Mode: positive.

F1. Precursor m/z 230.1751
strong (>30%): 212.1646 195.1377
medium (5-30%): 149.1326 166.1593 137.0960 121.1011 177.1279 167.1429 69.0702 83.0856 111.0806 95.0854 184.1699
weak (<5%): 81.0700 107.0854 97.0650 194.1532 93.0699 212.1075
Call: Ion formula C12H24NO3+; adduct and structure open. tR 3.9 min.
Fragment ions: 212.1646 = C12H22NO2+; 195.1377 = C12H19O2+; 184.1699 = C11H22NO+; 177.1279 = C12H17O+; 167.1429 = C11H19O+; 166.1593 = C11H20N+; 149.1326 = C11H17+; 137.0960 = C9H13O+; 121.1011 = C9H13+; 111.0806 = C7H11O+; 95.0854 = C7H11+; 83.0856 = C6H11+; 81.0700 = C6H9+; 69.0702 = C5H9+

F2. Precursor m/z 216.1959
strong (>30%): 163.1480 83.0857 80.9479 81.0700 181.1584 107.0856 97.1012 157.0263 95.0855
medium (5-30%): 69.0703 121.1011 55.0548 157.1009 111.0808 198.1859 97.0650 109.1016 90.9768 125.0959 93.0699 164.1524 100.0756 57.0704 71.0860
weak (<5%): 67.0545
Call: C12H26NO2+; most likely C12H22O2 as [M+NH4]+. No structure assigned. tR 4.0 min.
Fragment ions: 198.1859 = C12H24NO+; 181.1584 = C12H21O+; 163.1480 = C12H19+; 121.1011 = C9H13+; 111.0808 = C7H11O+; 109.1016 = C8H13+; 107.0856 = C8H11+; 97.1012 = C7H13+; 97.0650 = C6H9O+; 95.0855 = C7H11+; 93.0699 = C7H9+; 83.0857 = C6H11+; 81.0700 = C6H9+; 71.0860 = C5H11+; 69.0703 = C5H9+; 67.0545 = C5H7+; 57.0704 = C4H9+; 55.0548 = C4H7+

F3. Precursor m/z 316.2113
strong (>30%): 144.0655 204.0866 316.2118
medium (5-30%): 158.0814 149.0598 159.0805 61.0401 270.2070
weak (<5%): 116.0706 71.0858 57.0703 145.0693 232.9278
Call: C16H30NO5+; most likely C16H29NO5 as [M+H]+. No structure assigned. tR 4.1 min.
Fragment ions: 316.2118 = precursor; 270.2070 = C15H28NO3+; 204.0866 = C8H14NO5+; 159.0805 = C11H11O+; 158.0814 = C7H12NO3+; 149.0598 = C9H9O2+; 144.0655 = C6H10NO3+; 116.0706 = C5H10NO2+; 71.0858 = C5H11+

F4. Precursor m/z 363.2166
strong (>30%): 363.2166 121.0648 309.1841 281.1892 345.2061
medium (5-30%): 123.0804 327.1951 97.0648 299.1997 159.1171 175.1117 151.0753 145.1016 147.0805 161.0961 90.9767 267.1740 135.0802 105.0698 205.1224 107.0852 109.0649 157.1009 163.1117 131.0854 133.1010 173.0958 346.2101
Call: C21H31O5+; most likely C21H30O5 as [M+H]+. No structure assigned. Class: Steroids and steroid derivatives. tR 4.1 min.
Structure candidates for C21H30O5 [M+H]+, most likely first: 0.13 Hydrocortisone, CC12CCC(=O)C=C1CCC1C2C(O)CC2(C)C1CCC2(O)C(=O)CO; 0.07 6-Hydroxycorticosterone, CC12CCC(=O)C=C1C(O)CC1C2C(O)CC2(C)C(C(=O)CO)CCC12; 0.06 CC12CCC(=O)C=C1CCC1C2C(O)CC2(C=O)C(C(O)CO)CCC12; 0.05 CC12CCC(=O)C=C1CCC1C2C(O)CC2(C)C(C(=O)C(O)O)CCC12; 0.69 something else
Fragment ions: 363.2166 = precursor; 345.2061 = C21H29O4+; 327.1951 = C21H27O3+; 309.1841 = C21H25O2+; 299.1997 = C20H27O2+; 281.1892 = C20H25O+; 267.1740 = C19H23O+; 205.1224 = C13H17O2+; 175.1117 = C12H15O+; 173.0958 = C12H13O+; 163.1117 = C11H15O+; 161.0961 = C11H13O+; 159.1171 = C12H15+; 157.1009 = C12H13+; 151.0753 = C9H11O2+; 147.0805 = C10H11O+; 145.1016 = C11H13+; 135.0802 = C9H11O+; 133.1010 = C10H13+; 131.0854 = C10H11+; 123.0804 = C8H11O+; 121.0648 = C8H9O+; 109.0649 = C7H9O+; 107.0852 = C8H11+; 105.0698 = C8H9+; 97.0648 = C6H9O+

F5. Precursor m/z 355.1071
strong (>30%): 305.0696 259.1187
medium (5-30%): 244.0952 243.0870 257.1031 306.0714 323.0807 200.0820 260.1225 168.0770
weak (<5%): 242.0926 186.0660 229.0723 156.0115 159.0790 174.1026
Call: C14H19N4O5S+; most likely C14H18N4O5S as [M+H]+. No structure assigned. tR 4.1 min.
Fragment ions: 323.0807 = C13H15N4O4S+; 305.0696 = C13H13N4O3S+; 259.1187 = C13H15N4O2+; 257.1031 = C13H13N4O2+; 244.0952 = C12H12N4O2+•; 243.0870 = C12H11N4O2+; 242.0926 = C13H12N3O2+; 229.0723 = C11H9N4O2+; 200.0820 = C11H10N3O+; 186.0660 = C10H8N3O+; 168.0770 = C7H10N3O2+; 156.0115 = C6H6NO2S+

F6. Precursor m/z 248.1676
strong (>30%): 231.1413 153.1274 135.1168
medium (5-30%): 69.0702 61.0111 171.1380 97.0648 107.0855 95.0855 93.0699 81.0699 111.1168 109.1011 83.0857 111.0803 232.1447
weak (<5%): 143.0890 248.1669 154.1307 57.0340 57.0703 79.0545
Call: Ion formula C12H26NO2S+; adduct and structure open. tR 4.1 min.
Fragment ions: 248.1669 = precursor; 231.1413 = C12H23O2S+; 171.1380 = C10H19O2+; 153.1274 = C10H17O+; 143.0890 = C8H15S+; 135.1168 = C10H15+; 111.1168 = C8H15+; 111.0803 = C7H11O+; 109.1011 = C8H13+; 107.0855 = C8H11+; 97.0648 = C6H9O+; 95.0855 = C7H11+; 93.0699 = C7H9+; 83.0857 = C6H11+; 81.0699 = C6H9+; 69.0702 = C5H9+; 61.0111 = C2H5S+

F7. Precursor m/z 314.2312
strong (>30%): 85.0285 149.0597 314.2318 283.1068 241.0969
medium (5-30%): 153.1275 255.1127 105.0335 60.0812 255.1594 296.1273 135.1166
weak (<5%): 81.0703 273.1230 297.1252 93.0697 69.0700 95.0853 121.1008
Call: Level 3: CAR 10:1 | C17H31NO4 | [M+H]+. tR 4.2 min.
Fragment ions: 314.2318 = precursor; 255.1594 = C14H23O4+; 153.1275 = C10H17O+; 149.0597 = C9H9O2+; 135.1166 = C10H15+; 105.0335 = C7H5O+; 85.0285 = C4H5O2+; 81.0703 = C6H9+; 60.0812 = C3H10N+

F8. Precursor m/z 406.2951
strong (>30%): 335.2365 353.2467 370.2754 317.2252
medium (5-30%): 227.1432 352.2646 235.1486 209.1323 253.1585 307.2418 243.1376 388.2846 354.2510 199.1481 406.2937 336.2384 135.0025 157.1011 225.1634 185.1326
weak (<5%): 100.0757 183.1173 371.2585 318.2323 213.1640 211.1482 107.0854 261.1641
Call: Ion formula C24H40NO4+; adduct and structure open. Class: Steroids and steroid derivatives. tR 4.2 min.
Fragment ions: 406.2937 = precursor; 388.2846 = C24H38NO3+; 371.2585 = C24H35O3+; 370.2754 = C24H36NO2+; 353.2467 = C24H33O2+; 352.2646 = C24H34NO+; 335.2365 = C24H31O+; 317.2252 = C24H29+; 307.2418 = C23H31+; 209.1323 = C16H17+; 199.1481 = C15H19+; 185.1326 = C14H17+; 183.1173 = C14H15+; 157.1011 = C12H13+; 100.0757 = C5H10NO+

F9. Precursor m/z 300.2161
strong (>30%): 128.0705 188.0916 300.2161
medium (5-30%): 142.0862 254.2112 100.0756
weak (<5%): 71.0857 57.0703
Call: C16H30NO4+; most likely C16H29NO4 as [M+H]+. No structure assigned. Class: Carboxylic acids and derivatives. tR 4.2 min.
Structure candidates for C16H29NO4 [M+H]+, most likely first: 0.22 4-(2-ethylhexoxy)-4-oxo-2-pyrrolidin-1-ylbutanoic acid, CCCCC(CC)COC(=O)CC(C(=O)O)N1CCCC1; 0.08 CCCCC(CC)COC(=O)CCN1CCCC1C(=O)O (in silico); 0.70 something else
Fragment ions: 300.2161 = precursor; 254.2112 = C15H28NO2+; 188.0916 = C8H14NO4+; 142.0862 = C7H12NO2+; 128.0705 = C6H10NO2+; 100.0756 = C5H10NO+

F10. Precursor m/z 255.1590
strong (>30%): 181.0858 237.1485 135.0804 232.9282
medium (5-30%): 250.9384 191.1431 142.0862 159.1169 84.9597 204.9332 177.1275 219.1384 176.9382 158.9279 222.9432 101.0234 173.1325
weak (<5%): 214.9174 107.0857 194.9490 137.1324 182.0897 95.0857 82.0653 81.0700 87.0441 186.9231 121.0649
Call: C14H23O4+; most likely C14H22O4 as [M+H]+. No structure assigned. tR 4.4 min.
Fragment ions: 237.1485 = C14H21O3+; 219.1384 = C14H19O2+; 191.1431 = C13H19O+; 181.0858 = C10H13O3+; 177.1275 = C12H17O+; 173.1325 = C13H17+; 159.1169 = C12H15+; 135.0804 = C9H11O+; 107.0857 = C8H11+; 101.0234 = C4H5O3+

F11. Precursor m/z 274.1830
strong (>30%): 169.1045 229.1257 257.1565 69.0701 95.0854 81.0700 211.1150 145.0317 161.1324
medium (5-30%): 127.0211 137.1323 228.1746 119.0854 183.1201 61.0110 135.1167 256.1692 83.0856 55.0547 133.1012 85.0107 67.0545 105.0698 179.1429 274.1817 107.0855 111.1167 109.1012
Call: Ion formula C14H28NO2S+; adduct and structure open. tR 4.5 min.
Fragment ions: 274.1817 = precursor; 257.1565 = C14H25O2S+; 229.1257 = C12H21O2S+; 211.1150 = C12H19OS+; 183.1201 = C11H19S+; 179.1429 = C12H19O+; 169.1045 = C10H17S+; 161.1324 = C12H17+; 145.0317 = C6H9O2S+; 137.1323 = C10H17+; 135.1167 = C10H15+; 133.1012 = C10H13+; 127.0211 = C6H7OS+; 119.0854 = C9H11+; 111.1167 = C8H15+; 109.1012 = C8H13+; 107.0855 = C8H11+; 105.0698 = C8H9+; 95.0854 = C7H11+; 85.0107 = C4H5S+; 83.0856 = C6H11+; 81.0700 = C6H9+; 69.0701 = C5H9+; 67.0545 = C5H7+; 61.0110 = C2H5S+; 55.0547 = C4H7+

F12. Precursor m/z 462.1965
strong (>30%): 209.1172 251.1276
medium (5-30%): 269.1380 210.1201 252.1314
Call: C20H32NO11+; most likely C20H28O11 as [M+NH4]+. No structure assigned. tR 4.5 min.
Fragment ions: 269.1380 = C14H21O5+; 251.1276 = C14H19O4+; 209.1172 = C12H17O3+

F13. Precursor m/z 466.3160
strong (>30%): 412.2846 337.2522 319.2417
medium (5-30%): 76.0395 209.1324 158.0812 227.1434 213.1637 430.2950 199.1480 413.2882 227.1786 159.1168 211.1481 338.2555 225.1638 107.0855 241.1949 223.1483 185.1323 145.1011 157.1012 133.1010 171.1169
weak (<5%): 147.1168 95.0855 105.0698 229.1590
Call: Putatively glycocholic acid (C26H43NO6, [M+H]+): CC(CCC(=O)NCC(=O)O)C1CCC2C3C(O)CC4CC(O)CCC4(C)C3CC(O)C12C. tR 4.5 min.
Fragment ions: 430.2950 = C26H40NO4+; 412.2846 = C26H38NO3+; 337.2522 = C24H33O+; 319.2417 = C24H31+; 241.1949 = C18H25+; 227.1786 = C17H23+; 227.1434 = C16H19O+; 225.1638 = C17H21+; 223.1483 = C17H19+; 213.1637 = C16H21+; 211.1481 = C16H19+; 209.1324 = C16H17+; 199.1480 = C15H19+; 185.1323 = C14H17+; 171.1169 = C13H15+; 159.1168 = C12H15+; 158.0812 = C7H12NO3+ (piece *C(C)CCC(=O)NCC(=O)O); 157.1012 = C12H13+; 147.1168 = C11H15+; 145.1011 = C11H13+; 133.1010 = C10H13+; 107.0855 = C8H11+; 105.0698 = C8H9+; 95.0855 = C7H11+; 76.0395 = C2H6NO2+

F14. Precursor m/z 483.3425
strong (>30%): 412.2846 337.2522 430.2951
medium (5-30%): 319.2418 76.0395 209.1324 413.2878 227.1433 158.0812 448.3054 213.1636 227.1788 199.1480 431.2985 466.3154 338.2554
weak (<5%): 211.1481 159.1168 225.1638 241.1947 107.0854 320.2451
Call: glycocholic acid, C26H43NO6, [M+NH4]+, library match (level 2). SMILES CC(CCC(=O)NCC(=O)O)C1CCC2C3C(O)CC4CC(O)CCC4(C)C3CC(O)C12C. Compound class: Steroids and steroid derivatives. tR 4.5 min.
Fragment ions: 430.2951 = C26H40NO4+; 412.2846 = C26H38NO3+; 337.2522 = C24H33O+; 319.2418 = C24H31+; 241.1947 = C18H25+; 227.1788 = C17H23+; 227.1433 = C16H19O+; 225.1638 = C17H21+; 213.1636 = C16H21+; 211.1481 = C16H19+; 209.1324 = C16H17+; 199.1480 = C15H19+; 159.1168 = C12H15+; 158.0812 = C7H12NO3+ (piece *C(C)CCC(=O)NCC(=O)O); 107.0854 = C8H11+; 76.0395 = C2H6NO2+

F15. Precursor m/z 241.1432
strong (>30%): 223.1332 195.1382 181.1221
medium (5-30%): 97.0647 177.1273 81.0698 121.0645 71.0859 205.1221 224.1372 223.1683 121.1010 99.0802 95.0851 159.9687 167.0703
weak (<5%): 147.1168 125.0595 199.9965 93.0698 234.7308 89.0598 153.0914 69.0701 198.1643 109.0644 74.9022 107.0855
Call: C13H21O4+; most likely C13H20O4 as [M+H]+. No structure assigned. tR 4.5 min.
Fragment ions: 223.1332 = C13H19O3+; 205.1221 = C13H17O2+; 195.1382 = C12H19O2+; 181.1221 = C11H17O2+; 177.1273 = C12H17O+; 167.0703 = C9H11O3+; 147.1168 = C11H15+; 125.0595 = C7H9O2+; 121.1010 = C9H13+; 121.0645 = C8H9O+; 99.0802 = C6H11O+; 97.0647 = C6H9O+; 95.0851 = C7H11+; 81.0698 = C6H9+; 71.0859 = C5H11+

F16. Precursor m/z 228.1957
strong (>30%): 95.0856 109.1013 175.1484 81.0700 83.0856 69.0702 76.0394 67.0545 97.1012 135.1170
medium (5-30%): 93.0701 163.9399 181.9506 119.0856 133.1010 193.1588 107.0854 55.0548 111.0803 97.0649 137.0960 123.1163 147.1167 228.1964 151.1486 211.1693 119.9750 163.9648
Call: Ion formula C13H26NO2+; adduct and structure open. tR 4.6 min.
Fragment ions: 228.1964 = precursor; 211.1693 = C13H23O2+; 193.1588 = C13H21O+; 175.1484 = C13H19+; 151.1486 = C11H19+; 147.1167 = C11H15+; 135.1170 = C10H15+; 133.1010 = C10H13+; 123.1163 = C9H15+; 119.0856 = C9H11+; 111.0803 = C7H11O+; 109.1013 = C8H13+; 107.0854 = C8H11+; 97.1012 = C7H13+; 97.0649 = C6H9O+; 95.0856 = C7H11+; 93.0701 = C7H9+; 83.0856 = C6H11+; 81.0700 = C6H9+; 76.0394 = C2H6NO2+; 69.0702 = C5H9+; 67.0545 = C5H7+; 55.0548 = C4H7+

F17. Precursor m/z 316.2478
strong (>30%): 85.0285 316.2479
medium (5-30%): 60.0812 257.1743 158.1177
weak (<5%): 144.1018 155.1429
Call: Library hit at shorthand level: CAR 10:0 | C17H33NO4 | [M+H]+. Compound class: acylcarnitine. tR 4.7 min.
Fragment ions: 316.2479 = precursor; 257.1743 = C14H25O4+; 155.1429 = C10H19O+; 144.1018 = C7H14NO2+; 85.0285 = C4H5O2+; 60.0812 = C3H10N+

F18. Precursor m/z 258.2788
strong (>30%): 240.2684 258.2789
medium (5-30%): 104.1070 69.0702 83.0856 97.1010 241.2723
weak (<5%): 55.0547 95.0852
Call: C16H36NO+; most likely C16H35NO as [M+H]+. No structure assigned. tR 4.7 min.
Structure candidates for C16H35NO [M+H]+, most likely first: 0.22 1-aminohexadecan-2-ol, CCCCCCCCCCCCCCC(O)CN; 0.03 CCCCCCCCCCCCC(O)CCCN (in silico); 0.75 something else
Fragment ions: 258.2789 = precursor; 240.2684 = C16H34N+; 104.1070 = C5H14NO+; 97.1010 = C7H13+; 83.0856 = C6H11+; 69.0702 = C5H9+; 55.0547 = C4H7+

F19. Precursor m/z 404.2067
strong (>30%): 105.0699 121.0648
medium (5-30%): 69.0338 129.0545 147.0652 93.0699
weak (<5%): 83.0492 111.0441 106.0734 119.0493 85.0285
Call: C22H30NO6+; most likely C22H26O6 as [M+NH4]+. No structure assigned. tR 4.8 min.
Structure candidates for C22H26O6 [M+NH4]+, most likely first: 0.47 Cc1ccc(C2OC3COC(c4ccc(C)cc4)OC3C(C(O)CO)O2)cc1; 0.09 Cc1ccc(C2OCC(C(O)C(O)C3COC(c4ccc(C)cc4)O3)O2)cc1; 0.04 Cc1ccccc1C1OC2COC(c3ccccc3C)OC2C(C(O)CO)O1; 0.03 Cc1ccc(C2OCC(C3OC(c4ccc(C)cc4)OC3C(O)CO)O2)cc1; 0.37 something else
Fragment ions: 147.0652 = C6H11O4+; 129.0545 = C6H9O3+; 121.0648 = C8H9O+; 105.0699 = C8H9+; 93.0699 = C7H9+; 83.0492 = C5H7O+; 69.0338 = C4H5O+

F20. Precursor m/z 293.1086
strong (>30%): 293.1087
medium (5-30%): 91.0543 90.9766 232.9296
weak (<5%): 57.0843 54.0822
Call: No annotation. tR 4.9 min.

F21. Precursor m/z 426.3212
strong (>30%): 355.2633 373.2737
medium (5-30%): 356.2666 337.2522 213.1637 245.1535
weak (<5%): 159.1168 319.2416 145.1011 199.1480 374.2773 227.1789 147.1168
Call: Level 2: cholic acid | C24H40O5 | [M+NH4]+ | CC(CCC(=O)O)C1CCC2C3C(O)CC4CC(O)CCC4(C)C3CC(O)C12C. Compound class: Lipids and lipid-like molecules > Steroids and steroid derivatives. tR 5.0 min.
Fragment ions: 373.2737 = C24H37O3+; 355.2633 = C24H35O2+; 337.2522 = C24H33O+; 227.1789 = C17H23+; 213.1637 = C16H21+; 199.1480 = C15H19+; 159.1168 = C12H15+; 147.1168 = C11H15+; 145.1011 = C11H13+

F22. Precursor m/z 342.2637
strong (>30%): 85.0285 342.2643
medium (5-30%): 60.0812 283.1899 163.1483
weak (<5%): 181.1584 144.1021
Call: Lipid: CAR 12:1 (C19H35NO4, [M+H]+). tR 5.0 min.
Fragment ions: 342.2643 = precursor; 283.1899 = C16H27O4+; 181.1584 = C12H21O+; 163.1483 = C12H19+; 85.0285 = C4H5O2+; 60.0812 = C3H10N+
